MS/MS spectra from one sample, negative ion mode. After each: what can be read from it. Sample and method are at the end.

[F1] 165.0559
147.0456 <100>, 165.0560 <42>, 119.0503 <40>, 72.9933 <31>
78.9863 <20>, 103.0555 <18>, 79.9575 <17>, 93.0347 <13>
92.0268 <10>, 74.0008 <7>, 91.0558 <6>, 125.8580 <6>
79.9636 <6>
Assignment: Formula C9H10O3, ion [M-H]-. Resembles 3-phenyllactic acid (c1ccc(CC(O)C(=O)O)cc1) but not peak for peak; possibly an isomer. The spectrum does not separate it from Tropic acid (O=C(O)C(CO)c1ccccc1). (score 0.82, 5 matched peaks). Elutes at 135 s. Collision energy 77.
Fragment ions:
- 72.9933 C2HO3- (loss of C7H8)
- 91.0558 C7H7- (loss of C2H2O3)
- 103.0555 C8H7- (loss of CH2O3)
- 119.0503 C8H7O- (loss of CH2O2)
- 147.0456 C9H7O2- (loss of H2O)
- 165.0560 C9H9O3- (precursor)

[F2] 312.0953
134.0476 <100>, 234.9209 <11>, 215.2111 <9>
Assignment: Ion formula C11H14N5O6-; adduct and structure open. Elutes at 143 s. Collision energy 77.
Fragment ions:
- 134.0476 C5H4N5- (loss of C6H10O6)

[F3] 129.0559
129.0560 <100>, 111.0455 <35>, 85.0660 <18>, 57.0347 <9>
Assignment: Ion C6H9O3-, likely [M-H]- of C6H10O3; structure open. Elutes at 196 s. Collision energy 77.
Fragment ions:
- 57.0347 C3H5O- (loss of C3H4O2)
- 85.0660 C5H9O- (loss of CO2)
- 111.0455 C6H7O2- (loss of H2O)
- 129.0560 C6H9O3- (precursor)
Candidates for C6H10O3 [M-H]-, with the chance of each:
- 6-Oxohexanoic acid, O=CCCCCC(=O)O (8%)
- 4-keto-n-caproic acid, CCC(=O)CCC(=O)O (5%)
- 2-methyl-4-oxopentanoic acid, CC(=O)CC(C)C(=O)O (3%)
- other (84%)

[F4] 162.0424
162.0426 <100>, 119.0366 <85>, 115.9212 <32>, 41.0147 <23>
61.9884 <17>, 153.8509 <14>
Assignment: Ion formula C6H4N5O-; adduct and structure open. Elutes at 203 s. Collision energy 77.
Fragment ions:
- 119.0366 C5H3N4- (loss of HNCO)
- 162.0426 C6H4N5O- (precursor)

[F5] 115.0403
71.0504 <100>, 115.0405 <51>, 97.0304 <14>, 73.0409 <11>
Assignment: Ion C5H7O3-, likely [M-H]- of C5H8O3; structure open. Elutes at 288 s. Collision energy 77.
Fragment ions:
- 71.0504 C4H7O- (loss of CO2)
- 97.0304 C5H5O2- (loss of H2O)
- 115.0405 C5H7O3- (precursor)
Candidates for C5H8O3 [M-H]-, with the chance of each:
- 5-oxopentanoate, O=CCCCC(=O)O (17%)
- 4-hydroxypent-3-enoic acid, CC(O)=CCC(=O)O (5%)
- other (78%)

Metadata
Source: Escherichia coli
Instrument: Thermo Orbitrap Exploris 240
Strain: clinical isolate
Time: 2 h
Material: bacterial cell pellet
Dose: 4x MIC
Study: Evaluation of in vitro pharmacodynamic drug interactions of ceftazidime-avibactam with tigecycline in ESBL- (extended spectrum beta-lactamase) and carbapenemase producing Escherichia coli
